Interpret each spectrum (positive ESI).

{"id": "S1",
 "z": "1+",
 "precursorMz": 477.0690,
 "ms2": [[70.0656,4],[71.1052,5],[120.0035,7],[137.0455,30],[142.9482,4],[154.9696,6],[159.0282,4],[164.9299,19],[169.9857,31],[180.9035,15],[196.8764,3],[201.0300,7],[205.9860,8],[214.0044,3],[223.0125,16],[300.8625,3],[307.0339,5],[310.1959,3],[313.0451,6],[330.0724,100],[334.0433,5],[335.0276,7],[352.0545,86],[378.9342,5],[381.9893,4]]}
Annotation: No confident match or formula. Observed at 0.4 min.

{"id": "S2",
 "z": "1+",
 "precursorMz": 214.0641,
 "ms2": [[61.0113,3],[68.0501,4],[70.0657,3],[74.0063,3],[83.0608,28,"C4H7N2+ (loss of C4H5NO2S)"],[88.0221,7,"C3H6NS+ (loss of C5H6N2O2)"],[93.0449,4],[95.0607,100,"C5H7N2+ (loss of C3H5NO2S)"],[107.0606,5,"C6H7N2+ (loss of C2H5NO2S)"],[110.0715,32,"C5H8N3+ (loss of C3H4O2S)"],[111.0554,3],[125.0168,17,"C5H5N2S+ (loss of C3H7NO2)"],[127.0327,3],[136.0869,3],[141.0479,4,"C6H9N2S+ (loss of C2H3NO2)"],[153.0476,2],[168.0588,3],[170.0745,59,"C7H12N3S+ (loss of CO2)"],[172.9520,3],[214.0644,68,"C8H12N3O2S+ precursor"]]}
Annotation: Ion C8H12N3O2S+, likely [M+H]+ of C8H11N3O2S; structure open. Observed at 0.5 min.
Candidates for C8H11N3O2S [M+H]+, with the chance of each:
- 18% O=C(O)C1CSC(Cc2cnc[nH]2)N1 (in silico)
- 4% O=C(O)C1(Cc2cnc[nH]2)NCCS1
- 78% other

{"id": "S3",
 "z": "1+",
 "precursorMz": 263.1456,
 "ms2": [[62.9822,3],[84.0449,2],[85.0289,6,"C4H5O2+ (loss of C4H14N6O2)"],[86.0322,3],[86.0970,4],[90.0554,28,"C3H8NO2+ (loss of C5H11N5O2)"],[124.9377,2],[132.0768,100,"C4H10N3O2+ (loss of C4H9N3O2)"],[142.0320,6],[142.9480,11],[164.9300,62],[170.0271,2],[244.8958,6]]}
Annotation: Composition C8H19N6O4+; not identified further. Observed at 0.5 min.

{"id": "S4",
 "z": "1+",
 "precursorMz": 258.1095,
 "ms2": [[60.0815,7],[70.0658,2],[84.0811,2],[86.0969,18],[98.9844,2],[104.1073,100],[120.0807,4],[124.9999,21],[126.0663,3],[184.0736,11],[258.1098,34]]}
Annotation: Not annotated. Observed at 0.6 min.

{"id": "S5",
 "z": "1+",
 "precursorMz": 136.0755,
 "ms2": [[90.0177,3],[90.0377,3],[91.0546,100,"C7H7+ (loss of CH3NO)"],[94.0403,5],[94.0657,5,"C6H8N+ (loss of C2H2O)"],[107.0496,2],[108.0811,2],[118.0653,34,"C8H8N+ (loss of H2O)"],[119.0361,6],[119.0493,22,"C8H7O+ (loss of NH3)"],[122.0194,3],[136.0757,59,"C8H10NO+ precursor"]]}
Annotation: Composition C8H10NO+; not identified further. May be an in-source fragment. Observed at 0.6 min.

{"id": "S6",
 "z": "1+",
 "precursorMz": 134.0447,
 "ms2": [[58.0657,2],[70.0658,2],[74.0242,100,"C2H4NO2+ (loss of C2H4O2)"],[74.0607,3],[86.0968,14],[87.1003,3],[88.0220,28],[88.0397,64,"C3H6NO2+ (loss of CH2O2)"],[88.0761,7],[88.1033,4],[92.0595,10],[98.0966,5],[102.0917,33],[106.0655,3],[116.0344,7,"C4H6NO3+ (loss of H2O)"],[134.0450,6,"C4H8NO4+ precursor"]]}
Annotation: Aspartic acid, NC(CC(=O)O)C(=O)O; C4H7NO4, [M+H]+. No standard was run. Observed at 0.6 min.
Candidates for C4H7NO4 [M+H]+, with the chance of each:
- 99% Aspartic acid, NC(CC(=O)O)C(=O)O
- 1% other

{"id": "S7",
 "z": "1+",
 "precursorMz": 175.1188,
 "ms2": [[60.0563,42],[70.0657,100,"C4H8N+ (loss of C2H7N3O2)"],[72.0813,14,"C4H10N+ (loss of C2H5N3O2)"],[83.0860,2],[84.0448,2],[84.0813,4,"C5H10N+ (loss of CH5N3O2)"],[92.8998,8],[92.9040,23],[110.9141,5],[112.0758,2],[112.0872,6,"C5H10N3+ (loss of CH5NO2)"],[116.0709,41,"C5H10NO2+ (loss of CH5N3)"],[116.9722,11],[130.0873,2],[130.0975,15,"C5H12N3O+ (loss of CH3NO)"],[133.9301,28],[151.9403,82],[157.1085,2],[158.0925,14,"C6H12N3O2+ (loss of NH3)"],[169.9513,7],[175.1192,60,"C6H15N4O2+ precursor"]]}
Annotation: Composition C6H15N4O2+; not identified further. May be an in-source fragment. Observed at 0.7 min.

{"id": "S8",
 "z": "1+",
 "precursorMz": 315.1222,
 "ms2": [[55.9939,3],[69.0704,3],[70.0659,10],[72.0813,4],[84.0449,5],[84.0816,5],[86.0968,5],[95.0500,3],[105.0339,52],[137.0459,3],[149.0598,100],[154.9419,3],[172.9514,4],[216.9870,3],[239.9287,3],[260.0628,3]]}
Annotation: Unknown. Observed at 0.7 min.

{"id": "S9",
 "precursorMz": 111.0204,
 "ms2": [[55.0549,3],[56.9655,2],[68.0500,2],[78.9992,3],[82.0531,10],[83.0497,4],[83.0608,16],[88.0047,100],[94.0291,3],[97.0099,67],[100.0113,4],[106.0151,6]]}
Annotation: Not annotated. Observed at 0.8 min.

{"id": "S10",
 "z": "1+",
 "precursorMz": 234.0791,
 "ms2": [[53.0394,4,"C4H5+ (loss of C5H11NO4S)"],[55.0186,6,"C3H3O+ (loss of C6H13NO3S)"],[56.0502,16,"C3H6N+ (loss of C6H10O4S)"],[56.9654,5],[58.9957,14,"C2H3S+ (loss of C7H13NO4)"],[70.0657,9,"C4H8N+ (loss of C5H8O4S)"],[76.0220,12,"C2H6NS+ (loss of C7H10O4)"],[84.0811,6,"C5H10N+ (loss of C4H6O4S)"],[84.9602,21],[85.0111,34,"C4H5S+ (loss of C5H11NO4)"],[86.0966,7,"C5H12N+ (loss of C4H4O4S)"],[86.9904,10,"C3H3OS+ (loss of C6H13NO3)"],[88.0399,6,"C3H6NO2+ (loss of C6H10O2S)"],[97.0112,6,"C5H5S+ (loss of C4H11NO4)"],[98.0605,23,"C5H8NO+ (loss of C4H8O3S)"],[101.0060,9,"C4H5OS+ (loss of C5H11NO3)"],[103.0214,12,"C4H7OS+ (loss of C5H9NO3)"],[111.0262,10,"C6H7S+ (loss of C3H9NO4)"],[112.0215,6,"C5H6NS+ (loss of C4H10O4)"],[113.0058,27,"C5H5OS+ (loss of C4H11NO3)"],[114.0373,7,"C5H8NS+ (loss of C4H8O4)"],[117.0366,5,"C5H9OS+ (loss of C4H7NO3)"],[130.0861,9,"C6H12NO2+ (loss of C3H4O2S)"],[136.0619,4],[139.0212,5,"C7H7OS+ (loss of C2H9NO3)"],[145.0317,90,"C6H9O2S+ (loss of C3H7NO2)"],[156.0476,100,"C7H10NOS+ (loss of C2H6O3)"],[160.0428,6,"C6H10NO2S+ (loss of C3H6O2)"],[185.9562,4],[188.0744,13,"C8H14NO2S+ (loss of CH2O2)"],[195.9411,11],[202.0530,5,"C8H12NO3S+ (loss of CH4O)"],[210.9484,19],[216.9339,5],[217.0524,28,"C9H13O4S+ (loss of NH3)"],[234.0795,90,"C9H16NO4S+ precursor"]]}
Annotation: Composition C9H16NO4S+; not identified further. Observed at 1.1 min.

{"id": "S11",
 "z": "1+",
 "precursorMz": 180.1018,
 "ms2": [[56.9655,4],[72.0813,2],[93.0703,2],[95.0496,2],[103.0546,5,"C8H7+ (loss of C2H7NO2)"],[105.0338,16,"C7H5O+ (loss of C3H9NO)"],[108.0448,4],[115.9548,2],[116.9718,2],[120.0809,100,"C8H10N+ (loss of C2H4O2)"],[121.0653,5,"C8H9O+ (loss of C2H5NO)"],[133.9644,2],[134.0601,3],[152.0707,5,"C8H10NO2+ (loss of C2H4)"],[162.0550,2],[162.0915,2],[174.9850,2],[180.1010,10,"C10H14NO2+ precursor"]]}
Annotation: Ion C10H14NO2+, likely [M+H]+ of C10H13NO2; structure open. Observed at 1.6 min.
Candidates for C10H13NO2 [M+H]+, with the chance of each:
- 27% Methyl l-phenylalaninate, COC(=O)C(N)Cc1ccccc1
- 73% other

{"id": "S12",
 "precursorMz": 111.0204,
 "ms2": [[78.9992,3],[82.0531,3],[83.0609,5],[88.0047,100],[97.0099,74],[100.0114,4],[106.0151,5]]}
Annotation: Not annotated. Observed at 1.7 min.

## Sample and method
Species: Golden Syrian hamster
Instrument: Q Exactive Plus
Method: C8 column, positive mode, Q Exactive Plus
Material: gut
Treatment: no antibiotics
Health: infected with Leishmania donovani
Study: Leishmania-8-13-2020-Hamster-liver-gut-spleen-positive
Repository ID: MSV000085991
